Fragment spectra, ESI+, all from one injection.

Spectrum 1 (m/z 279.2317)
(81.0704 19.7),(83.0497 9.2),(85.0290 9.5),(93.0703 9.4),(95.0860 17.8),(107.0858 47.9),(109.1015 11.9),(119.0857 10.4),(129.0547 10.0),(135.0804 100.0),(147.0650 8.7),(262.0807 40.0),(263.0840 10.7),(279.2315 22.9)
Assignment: Ion formula C18H31O2+; adduct and structure open. Confidence 1.00. tR 4.8 min.
Annotated peaks: m/z 279.2315 C18H31O2+ precursor; m/z 135.0804 C9H11O+; m/z 119.0857 C9H11+; m/z 109.1015 C8H13+; m/z 107.0858 C8H11+; m/z 95.0860 C7H11+; m/z 93.0703 C7H9+; m/z 85.0290 C4H5O2+; m/z 83.0497 C5H7O+; m/z 81.0704 C6H9+

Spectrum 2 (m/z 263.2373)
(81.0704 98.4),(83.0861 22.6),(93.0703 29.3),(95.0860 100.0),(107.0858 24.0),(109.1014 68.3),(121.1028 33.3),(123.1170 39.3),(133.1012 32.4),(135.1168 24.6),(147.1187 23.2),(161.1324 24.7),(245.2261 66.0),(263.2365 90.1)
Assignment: Ion formula C18H31O+; adduct and structure open. Likely class: Fatty Acyls. Confidence 1.00. tR 5.1 min.
Annotated peaks: m/z 263.2365 C18H31O+ precursor; m/z 245.2261 C18H29+ loss of H2O; m/z 161.1324 C12H17+; m/z 135.1168 C10H15+; m/z 133.1012 C10H13+; m/z 123.1170 C9H15+; m/z 109.1014 C8H13+; m/z 107.0858 C8H11+; m/z 95.0860 C7H11+; m/z 93.0703 C7H9+; m/z 83.0861 C6H11+; m/z 81.0704 C6H9+

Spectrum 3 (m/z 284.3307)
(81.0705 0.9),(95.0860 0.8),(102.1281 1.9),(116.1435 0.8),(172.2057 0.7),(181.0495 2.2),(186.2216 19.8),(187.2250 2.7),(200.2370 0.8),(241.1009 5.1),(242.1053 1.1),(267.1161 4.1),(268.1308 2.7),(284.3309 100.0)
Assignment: Ion formula C19H42N+; adduct and structure open. Likely class: Organonitrogen compounds. Confidence 0.98. tR 5.1 min.
Annotated peaks: m/z 284.3309 C19H42N+ precursor; m/z 186.2216 C12H28N+ loss of C7H14; m/z 102.1281 C6H16N+

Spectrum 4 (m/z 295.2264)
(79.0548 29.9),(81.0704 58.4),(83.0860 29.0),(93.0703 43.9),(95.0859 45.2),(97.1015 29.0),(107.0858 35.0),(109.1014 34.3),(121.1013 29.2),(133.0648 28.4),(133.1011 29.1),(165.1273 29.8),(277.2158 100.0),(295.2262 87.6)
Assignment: Ion formula C18H31O3+; adduct and structure open. Confidence 1.00. tR 4.9 min.
Annotated peaks: m/z 295.2262 C18H31O3+ precursor; m/z 277.2158 C18H29O2+ loss of H2O; m/z 165.1273 C11H17O+; m/z 133.1011 C10H13+; m/z 133.0648 C9H9O+; m/z 109.1014 C8H13+; m/z 107.0858 C8H11+; m/z 97.1015 C7H13+; m/z 95.0859 C7H11+; m/z 93.0703 C7H9+; m/z 83.0860 C6H11+; m/z 81.0704 C6H9+; m/z 79.0548 C6H7+

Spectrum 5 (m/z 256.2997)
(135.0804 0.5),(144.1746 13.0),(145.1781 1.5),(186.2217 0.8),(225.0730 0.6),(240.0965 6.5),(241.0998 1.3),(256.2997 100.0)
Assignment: Ion formula C17H38N+; adduct and structure open. Likely class: Organonitrogen compounds. Confidence 0.98. tR 4.8 min.
Annotated peaks: m/z 256.2997 C17H38N+ precursor; m/z 186.2217 C12H28N+ loss of C5H10; m/z 144.1746 C9H22N+

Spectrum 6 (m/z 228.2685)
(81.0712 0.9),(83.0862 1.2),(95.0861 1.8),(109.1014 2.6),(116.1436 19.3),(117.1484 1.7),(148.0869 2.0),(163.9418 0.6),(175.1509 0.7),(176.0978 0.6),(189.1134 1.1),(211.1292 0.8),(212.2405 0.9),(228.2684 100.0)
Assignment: Ion formula C15H34N+; adduct and structure open. Likely class: Organonitrogen compounds. Confidence 0.98. tR 4.7 min.
Annotated peaks: m/z 228.2684 C15H34N+ precursor; m/z 116.1436 C7H18N+; m/z 83.0862 C6H11+

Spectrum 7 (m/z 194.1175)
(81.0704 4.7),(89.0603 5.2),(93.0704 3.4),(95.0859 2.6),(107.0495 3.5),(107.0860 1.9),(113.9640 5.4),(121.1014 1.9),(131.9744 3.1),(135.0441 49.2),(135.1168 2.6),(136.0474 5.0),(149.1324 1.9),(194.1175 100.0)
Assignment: Ion formula C11H16NO2+; adduct and structure open. Confidence 0.99. tR 4.8 min.
Annotated peaks: m/z 194.1175 C11H16NO2+ precursor; m/z 135.1168 C10H15+ loss of CHNO2; m/z 135.0441 C8H7O2+ loss of C3H9N; m/z 107.0495 C7H7O+ loss of C4H9NO; m/z 95.0859 C7H11+ loss of C4H5NO2; m/z 93.0704 C7H9+; m/z 81.0704 C6H9+

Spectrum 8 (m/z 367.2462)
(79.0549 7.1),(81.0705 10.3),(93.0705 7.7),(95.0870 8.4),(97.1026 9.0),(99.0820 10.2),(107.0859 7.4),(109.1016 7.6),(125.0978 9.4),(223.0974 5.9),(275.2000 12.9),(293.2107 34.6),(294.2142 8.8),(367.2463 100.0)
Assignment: Ion formula C21H35O5+; adduct and structure open. Confidence 0.96. tR 4.8 min.
Annotated peaks: m/z 367.2463 C21H35O5+ precursor; m/z 293.2107 C18H29O3+ loss of C3H6O2; m/z 275.2000 C18H27O2+ loss of C3H8O3; m/z 223.0974 C12H15O4+; m/z 109.1016 C8H13+; m/z 107.0859 C8H11+; m/z 93.0705 C7H9+; m/z 81.0705 C6H9+; m/z 79.0549 C6H7+

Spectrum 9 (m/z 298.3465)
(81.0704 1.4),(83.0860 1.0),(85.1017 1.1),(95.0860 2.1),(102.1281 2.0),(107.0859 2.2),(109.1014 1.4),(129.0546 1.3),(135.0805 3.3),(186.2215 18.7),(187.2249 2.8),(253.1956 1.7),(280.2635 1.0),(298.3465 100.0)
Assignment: Ion formula C20H44N+; adduct and structure open. Likely class: Organonitrogen compounds. Confidence 0.97. tR 4.9 min.
Annotated peaks: m/z 298.3465 C20H44N+ precursor; m/z 186.2215 C12H28N+; m/z 102.1281 C6H16N+; m/z 85.1017 C6H13+; m/z 83.0860 C6H11+

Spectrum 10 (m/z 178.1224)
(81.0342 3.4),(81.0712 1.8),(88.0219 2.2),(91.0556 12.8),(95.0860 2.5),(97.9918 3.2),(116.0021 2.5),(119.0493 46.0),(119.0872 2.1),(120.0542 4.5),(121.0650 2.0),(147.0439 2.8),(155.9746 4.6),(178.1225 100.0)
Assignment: Ion formula C11H16NO+; adduct and structure open. Confidence 1.00. tR 4.8 min.
Annotated peaks: m/z 178.1225 C11H16NO+ precursor; m/z 121.0650 C8H9O+ loss of C3H7N; m/z 119.0493 C8H7O+ loss of C3H9N; m/z 95.0860 C7H11+ loss of C4H5NO; m/z 81.0342 C5H5O+ loss of C6H11N

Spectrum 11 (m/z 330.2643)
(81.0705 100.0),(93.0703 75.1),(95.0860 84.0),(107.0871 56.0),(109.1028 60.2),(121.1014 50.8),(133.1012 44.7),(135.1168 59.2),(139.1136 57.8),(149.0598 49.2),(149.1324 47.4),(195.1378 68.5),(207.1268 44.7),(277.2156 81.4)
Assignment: Ion formula C18H36NO4+; adduct and structure open. Confidence 1.00. tR 4.8 min.
Annotated peaks: m/z 277.2156 C18H29O2+ loss of 2 H2O + NH3; m/z 149.1324 C11H17+; m/z 149.0598 C9H9O2+; m/z 135.1168 C10H15+; m/z 133.1012 C10H13+; m/z 95.0860 C7H11+; m/z 93.0703 C7H9+; m/z 81.0705 C6H9+

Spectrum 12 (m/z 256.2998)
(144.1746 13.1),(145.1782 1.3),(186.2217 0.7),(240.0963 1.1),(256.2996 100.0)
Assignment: Ion formula C17H38N+; adduct and structure open. Likely class: Organonitrogen compounds. Confidence 1.00. tR 4.9 min.
Annotated peaks: m/z 256.2996 C17H38N+ precursor; m/z 186.2217 C12H28N+ loss of C5H10; m/z 144.1746 C9H22N+

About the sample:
Species named by the depositors: Homo sapiens
Instrument: Q Exactive
Preparation in this study: Soil swab extracts analysed by LC-MS/MS on a Q Exactive; injection blanks and an extraction blank included.
Setting: pine forest
Health: post rupture
Material: soil beneath corpse left hip
Treatment: corpse decomposition
Time: 12 days since placement
Dataset: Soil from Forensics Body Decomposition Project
Keywords: Corpse, Swab, Decomposition
